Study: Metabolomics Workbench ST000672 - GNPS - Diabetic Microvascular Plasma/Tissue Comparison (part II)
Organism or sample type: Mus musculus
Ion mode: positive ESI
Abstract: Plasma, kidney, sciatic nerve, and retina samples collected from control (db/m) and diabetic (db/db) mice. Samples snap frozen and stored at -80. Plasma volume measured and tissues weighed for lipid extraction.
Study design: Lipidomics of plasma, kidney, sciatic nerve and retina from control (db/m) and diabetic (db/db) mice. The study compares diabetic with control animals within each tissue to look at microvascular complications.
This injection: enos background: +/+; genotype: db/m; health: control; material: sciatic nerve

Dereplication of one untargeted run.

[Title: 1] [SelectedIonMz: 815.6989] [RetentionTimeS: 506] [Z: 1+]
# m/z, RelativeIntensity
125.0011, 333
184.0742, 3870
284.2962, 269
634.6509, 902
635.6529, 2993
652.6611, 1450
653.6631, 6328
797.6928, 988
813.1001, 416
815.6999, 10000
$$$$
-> Fragments are those of a sphingomyelin. Mass fits SM 42:1;O2, C47H95N2O6P, as [M+H]+.
Peaks:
125.0011 C2H6O4P+
184.0742 C5H15NO4P+
284.2962 C18H38NO+
634.6509 C42H84NO2+
635.6529 C46H83+
652.6611 C42H86NO3+
653.6631 C46H85O+
797.6928 C47H94N2O5P+
815.6999 precursor

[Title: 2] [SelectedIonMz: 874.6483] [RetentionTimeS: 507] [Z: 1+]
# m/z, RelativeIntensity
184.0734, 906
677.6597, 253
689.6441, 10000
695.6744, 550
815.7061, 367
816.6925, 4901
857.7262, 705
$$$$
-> Level 3: PS 42:1 | C48H92NO10P | [M+H]+.
Peaks:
689.6441 C45H85O4+

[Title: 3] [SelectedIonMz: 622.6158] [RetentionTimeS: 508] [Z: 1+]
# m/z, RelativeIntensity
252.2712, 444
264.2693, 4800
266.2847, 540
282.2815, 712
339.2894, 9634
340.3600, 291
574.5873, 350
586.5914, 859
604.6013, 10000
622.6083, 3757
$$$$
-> Fragments are those of a ceramide. Mass fits Cer 18:1;O2/22:0, C40H79NO3, as [M+H]+. Double-bond positions are not determined.
Peaks:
264.2693 C18H34N+
266.2847 C18H36N+
282.2815 C18H36NO+
339.2894 C21H39O3+
586.5914 C40H76NO+
604.6013 C40H78NO2+
622.6083 precursor

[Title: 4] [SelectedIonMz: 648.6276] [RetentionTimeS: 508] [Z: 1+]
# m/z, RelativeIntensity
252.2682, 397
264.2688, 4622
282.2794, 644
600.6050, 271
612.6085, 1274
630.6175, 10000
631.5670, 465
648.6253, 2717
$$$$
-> Fragments are those of a ceramide. Mass fits Cer 18:1;O2/24:1, C42H81NO3, as [M+H]+.
Peaks:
264.2688 C18H34N+
282.2794 C18H36NO+
612.6085 C42H78NO+
630.6175 C42H80NO2+
648.6253 precursor

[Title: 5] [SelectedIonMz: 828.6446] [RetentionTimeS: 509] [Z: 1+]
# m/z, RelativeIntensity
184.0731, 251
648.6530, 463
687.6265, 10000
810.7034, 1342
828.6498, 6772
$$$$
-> Lipid: PE 42:2 (C47H90NO8P, [M+H]+). Sum composition; the individual chains are not resolved.
Peaks:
687.6265 C45H83O4+
828.6498 precursor

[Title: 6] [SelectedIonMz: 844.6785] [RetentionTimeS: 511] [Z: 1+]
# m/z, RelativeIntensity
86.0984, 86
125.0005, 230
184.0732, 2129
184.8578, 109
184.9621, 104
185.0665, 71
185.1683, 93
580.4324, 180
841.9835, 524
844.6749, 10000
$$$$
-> phosphatidylcholine; PC 40:1; C48H94NO8P; [M+H]+.
Peaks:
125.0005 C2H6O4P+
184.0732 C5H15NO4P+
580.4324 C30H63NO7P+
844.6749 precursor

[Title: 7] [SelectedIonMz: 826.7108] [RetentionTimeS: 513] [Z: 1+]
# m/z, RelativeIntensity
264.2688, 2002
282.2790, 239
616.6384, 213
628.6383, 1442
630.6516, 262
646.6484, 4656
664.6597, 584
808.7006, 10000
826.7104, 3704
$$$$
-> C49H96NO8+; most likely C49H95NO8 as [M+H]+. No structure assigned.
Peaks:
264.2688 C18H34N+
628.6383 C43H82NO+
646.6484 C43H84NO2+
664.6597 C43H86NO3+
808.7006 C49H94NO7+
826.7104 precursor

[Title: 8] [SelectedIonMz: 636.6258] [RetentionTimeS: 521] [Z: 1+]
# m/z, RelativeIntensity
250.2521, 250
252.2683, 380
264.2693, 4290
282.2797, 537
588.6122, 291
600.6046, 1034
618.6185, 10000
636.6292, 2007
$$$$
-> Cer 18:1;O2/23:0, C41H81NO3, [M+H]+; ceramide by its class-specific fragments.
Peaks:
264.2693 C18H34N+
282.2797 C18H36NO+
618.6185 C41H80NO2+
636.6292 precursor

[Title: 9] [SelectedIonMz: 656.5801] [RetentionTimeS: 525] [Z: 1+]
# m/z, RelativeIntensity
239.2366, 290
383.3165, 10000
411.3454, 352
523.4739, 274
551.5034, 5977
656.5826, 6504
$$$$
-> Lipid: TG 36:0 (C39H74O6, [M+NH4]+).
Peaks:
383.3165 C23H43O4+
551.5034 C35H67O4+
656.5826 precursor

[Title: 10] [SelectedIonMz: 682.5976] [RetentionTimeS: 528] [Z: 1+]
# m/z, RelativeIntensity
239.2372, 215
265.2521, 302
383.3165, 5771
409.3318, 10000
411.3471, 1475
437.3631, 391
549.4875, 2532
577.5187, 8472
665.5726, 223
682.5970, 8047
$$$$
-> triacylglycerol; TG 38:1; C41H76O6; [M+NH4]+.
Peaks:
383.3165 C23H43O4+
409.3318 C25H45O4+
411.3471 C25H47O4+
549.4875 C35H65O4+
577.5187 C37H69O4+
682.5970 precursor

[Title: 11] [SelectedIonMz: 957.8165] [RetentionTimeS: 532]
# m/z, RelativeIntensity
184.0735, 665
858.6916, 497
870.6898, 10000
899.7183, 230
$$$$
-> Not annotated.

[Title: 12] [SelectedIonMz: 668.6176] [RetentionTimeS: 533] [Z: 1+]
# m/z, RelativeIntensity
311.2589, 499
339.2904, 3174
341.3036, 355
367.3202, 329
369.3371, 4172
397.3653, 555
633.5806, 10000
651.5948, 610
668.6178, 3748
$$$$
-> [M+NH4]+ of DG 18:1_20:0, C41H78O5 (rule-based lipid annotation).
Peaks:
311.2589 C19H35O3+
339.2904 C21H39O3+
369.3371 C23H45O3+
633.5806 C41H77O4+
651.5948 C41H79O5+
668.6178 precursor

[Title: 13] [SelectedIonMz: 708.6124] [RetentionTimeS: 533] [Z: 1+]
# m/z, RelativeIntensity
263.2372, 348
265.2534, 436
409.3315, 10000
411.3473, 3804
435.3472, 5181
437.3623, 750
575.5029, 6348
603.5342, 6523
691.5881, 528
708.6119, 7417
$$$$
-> triacylglycerol; TG 40:2; C43H78O6; [M+NH4]+.
Peaks:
265.2534 C18H33O+
409.3315 C25H45O4+
411.3473 C25H47O4+
435.3472 C27H47O4+
437.3623 C27H49O4+
575.5029 C37H67O4+
603.5342 C39H71O4+
691.5881 C43H79O6+
708.6119 precursor

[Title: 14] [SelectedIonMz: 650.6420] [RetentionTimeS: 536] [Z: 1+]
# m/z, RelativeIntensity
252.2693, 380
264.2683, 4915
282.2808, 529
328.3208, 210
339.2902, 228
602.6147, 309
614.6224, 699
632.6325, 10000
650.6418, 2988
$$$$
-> ceramide; Cer 18:1;O2/24:0; C42H83NO3; [M+H]+.
Peaks:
264.2683 C18H34N+
282.2808 C18H36NO+
614.6224 C42H80NO+
632.6325 C42H82NO2+
650.6418 precursor

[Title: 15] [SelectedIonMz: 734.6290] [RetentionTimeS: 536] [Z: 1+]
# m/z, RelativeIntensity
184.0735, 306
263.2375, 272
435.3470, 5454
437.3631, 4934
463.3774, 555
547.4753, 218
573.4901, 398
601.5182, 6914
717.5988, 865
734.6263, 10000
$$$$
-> Lipid: TG 42:3 (C45H80O6, [M+NH4]+). Only the total of carbons and double bonds is known.
Peaks:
435.3470 C27H47O4+
437.3631 C27H49O4+
463.3774 C29H51O4+
573.4901 C37H65O4+
601.5182 C39H69O4+
734.6263 precursor

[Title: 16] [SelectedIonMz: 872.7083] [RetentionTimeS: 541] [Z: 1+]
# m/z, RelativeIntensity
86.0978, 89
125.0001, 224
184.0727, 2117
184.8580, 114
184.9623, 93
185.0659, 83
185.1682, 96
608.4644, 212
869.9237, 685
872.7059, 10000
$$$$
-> phosphatidylcholine; PC 42:1; C50H98NO8P; [M+H]+.
Peaks:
86.0978 C5H12N+
125.0001 C2H6O4P+
184.0727 C5H15NO4P+
608.4644 C32H67NO7P+
872.7059 precursor

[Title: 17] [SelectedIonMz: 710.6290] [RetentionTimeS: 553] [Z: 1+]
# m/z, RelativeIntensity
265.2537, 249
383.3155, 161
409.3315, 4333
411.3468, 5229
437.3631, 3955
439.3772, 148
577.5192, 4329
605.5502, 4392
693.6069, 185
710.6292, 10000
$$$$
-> Level 3: TG 40:1 | C43H80O6 | [M+NH4]+.
Peaks:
265.2537 C18H33O+
409.3315 C25H45O4+
411.3468 C25H47O4+
437.3631 C27H49O4+
577.5192 C37H69O4+
605.5502 C39H73O4+
710.6292 precursor

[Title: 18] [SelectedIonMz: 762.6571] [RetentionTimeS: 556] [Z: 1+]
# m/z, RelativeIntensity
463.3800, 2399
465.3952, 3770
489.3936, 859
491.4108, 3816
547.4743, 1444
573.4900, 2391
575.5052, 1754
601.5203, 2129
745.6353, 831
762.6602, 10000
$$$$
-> triacylglycerol; TG 44:3; C47H84O6; [M+NH4]+. Only the total of carbons and double bonds is known.
Peaks:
463.3800 C29H51O4+
465.3952 C29H53O4+
489.3936 C31H53O4+
491.4108 C31H55O4+
547.4743 C35H63O4+
573.4900 C37H65O4+
575.5052 C37H67O4+
601.5203 C39H69O4+
745.6353 C47H85O6+
762.6602 precursor

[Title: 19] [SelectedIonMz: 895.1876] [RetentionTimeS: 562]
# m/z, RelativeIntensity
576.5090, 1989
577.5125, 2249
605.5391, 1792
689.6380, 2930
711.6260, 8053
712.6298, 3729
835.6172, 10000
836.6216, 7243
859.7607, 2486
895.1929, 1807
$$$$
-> No confident match or formula.

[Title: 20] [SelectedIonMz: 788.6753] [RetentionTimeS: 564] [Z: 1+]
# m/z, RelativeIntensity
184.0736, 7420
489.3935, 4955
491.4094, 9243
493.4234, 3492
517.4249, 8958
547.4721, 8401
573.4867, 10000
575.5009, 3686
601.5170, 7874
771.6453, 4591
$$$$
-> Level 3: TG 46:4 | C49H86O6 | [M+NH4]+.
Peaks:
489.3935 C31H53O4+
491.4094 C31H55O4+
493.4234 C31H57O4+
517.4249 C33H57O4+
547.4721 C35H63O4+
573.4867 C37H65O4+
575.5009 C37H67O4+
601.5170 C39H69O4+
